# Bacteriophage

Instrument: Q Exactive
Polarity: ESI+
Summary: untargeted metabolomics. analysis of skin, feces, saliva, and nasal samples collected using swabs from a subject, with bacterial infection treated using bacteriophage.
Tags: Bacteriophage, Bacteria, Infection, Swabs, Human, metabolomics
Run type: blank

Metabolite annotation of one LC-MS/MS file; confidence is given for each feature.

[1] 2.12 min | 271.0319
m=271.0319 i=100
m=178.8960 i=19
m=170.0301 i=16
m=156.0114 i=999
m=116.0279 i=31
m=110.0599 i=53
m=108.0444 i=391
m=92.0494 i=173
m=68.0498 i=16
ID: [M+H]+ of sulfamethizole (C9H10N4O2S2); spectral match. Cc1nnc(NS(=O)(=O)c2ccc(N)cc2)s1.
Peaks:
  92.0494 C6H6N+
  108.0444 C6H6NO+
  110.0599 C6H8NO+
  116.0279 C3H6N3S+
  156.0114 C6H6NO2S+
  271.0319 C9H11N4O2S2+ precursor

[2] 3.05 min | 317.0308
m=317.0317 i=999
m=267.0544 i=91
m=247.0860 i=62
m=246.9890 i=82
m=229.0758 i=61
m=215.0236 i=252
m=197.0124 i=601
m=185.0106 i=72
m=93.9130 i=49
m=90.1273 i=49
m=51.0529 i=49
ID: No confident match or formula.

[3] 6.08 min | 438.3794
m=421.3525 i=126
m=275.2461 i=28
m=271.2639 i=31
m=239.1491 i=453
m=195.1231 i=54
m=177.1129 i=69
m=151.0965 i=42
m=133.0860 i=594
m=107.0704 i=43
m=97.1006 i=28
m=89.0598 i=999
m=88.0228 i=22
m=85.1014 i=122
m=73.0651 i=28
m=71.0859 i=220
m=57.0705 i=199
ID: Likely formula C23H48O6 ([M+NH4]+, ion C23H52NO6+). Class: Organooxygen compounds.
Peaks:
  57.0705 C4H9+
  71.0859 C5H11+
  85.1014 C6H13+
  107.0704 C4H11O3+
  151.0965 C6H15O4+
  195.1231 C8H19O5+
  239.1491 C10H23O6+
  421.3525 C23H49O6+ loss of NH3
Chance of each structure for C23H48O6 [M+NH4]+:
  2-[2-[2-[2-(2-tridecoxyethoxy)ethoxy]ethoxy]ethoxy]ethanol, CCCCCCCCCCCCCOCCOCCOCCOCCOCCO: 30%
  CCCCCCCCCCCC(C)OCCOCCOCCOCCOCCO (in silico): 7%
  other: 63%

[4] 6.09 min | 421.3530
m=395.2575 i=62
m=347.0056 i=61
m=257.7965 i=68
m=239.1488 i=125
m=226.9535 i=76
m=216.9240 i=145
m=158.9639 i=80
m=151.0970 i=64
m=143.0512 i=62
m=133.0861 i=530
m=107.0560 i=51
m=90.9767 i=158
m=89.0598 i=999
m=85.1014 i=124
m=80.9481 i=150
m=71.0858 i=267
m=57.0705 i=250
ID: Likely formula C23H48O6 ([M+H]+, ion C23H49O6+). Class: Organooxygen compounds.
Peaks:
  57.0705 C4H9+
  71.0858 C5H11+
  85.1014 C6H13+
  151.0970 C6H15O4+
  239.1488 C10H23O6+
Chance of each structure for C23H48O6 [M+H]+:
  2-[2-[2-[2-(2-tridecoxyethoxy)ethoxy]ethoxy]ethoxy]ethanol, CCCCCCCCCCCCCOCCOCCOCCOCCOCCO: 48%
  other: 52%

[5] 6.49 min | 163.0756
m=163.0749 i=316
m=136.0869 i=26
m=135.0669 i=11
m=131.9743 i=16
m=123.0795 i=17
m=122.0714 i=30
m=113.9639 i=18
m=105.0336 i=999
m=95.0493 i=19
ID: Ion formula C10H11O2+; adduct and structure open.
Peaks:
  105.0336 C7H5O+ loss of C3H6O
  163.0749 C10H11O2+ precursor
Chance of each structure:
  3-hydroxypropyl benzoate, O=C(OCCCO)c1ccccc1 as [M+H-H2O]+: 4%
  Benzoylacetone, CC(=O)CC(=O)c1ccccc1 as [M+H]+: 4%
  Allyl benzoate, C=CCOC(=O)c1ccccc1 as [M+H]+: 4%
  other: 88%

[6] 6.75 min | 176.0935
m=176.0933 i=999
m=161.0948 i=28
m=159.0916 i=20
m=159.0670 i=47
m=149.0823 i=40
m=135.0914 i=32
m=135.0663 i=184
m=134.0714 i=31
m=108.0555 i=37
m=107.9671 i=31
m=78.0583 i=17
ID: Ion formula C8H10N5+; adduct and structure open.
Peaks:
  108.0555 C5H6N3+ loss of C3H4N2
  134.0714 C7H8N3+ loss of CH2N2
  135.0663 C6H7N4+ loss of C2H3N
  149.0823 C7H9N4+ loss of HCN
  159.0670 C8H7N4+ loss of NH3
  176.0933 C8H10N5+ precursor

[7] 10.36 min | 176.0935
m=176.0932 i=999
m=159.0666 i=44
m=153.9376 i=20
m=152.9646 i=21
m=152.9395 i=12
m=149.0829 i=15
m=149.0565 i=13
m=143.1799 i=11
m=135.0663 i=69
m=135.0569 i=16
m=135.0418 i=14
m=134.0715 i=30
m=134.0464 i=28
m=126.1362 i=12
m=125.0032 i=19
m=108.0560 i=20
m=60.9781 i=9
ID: Ion formula C8H10N5+; adduct and structure open.
Peaks:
  108.0560 C5H6N3+ loss of C3H4N2
  134.0464 C5H4N5+ loss of C3H6
  134.0715 C7H8N3+ loss of CH2N2
  135.0663 C6H7N4+ loss of C2H3N
  149.0829 C7H9N4+ loss of HCN
  159.0666 C8H7N4+ loss of NH3
  176.0932 C8H10N5+ precursor
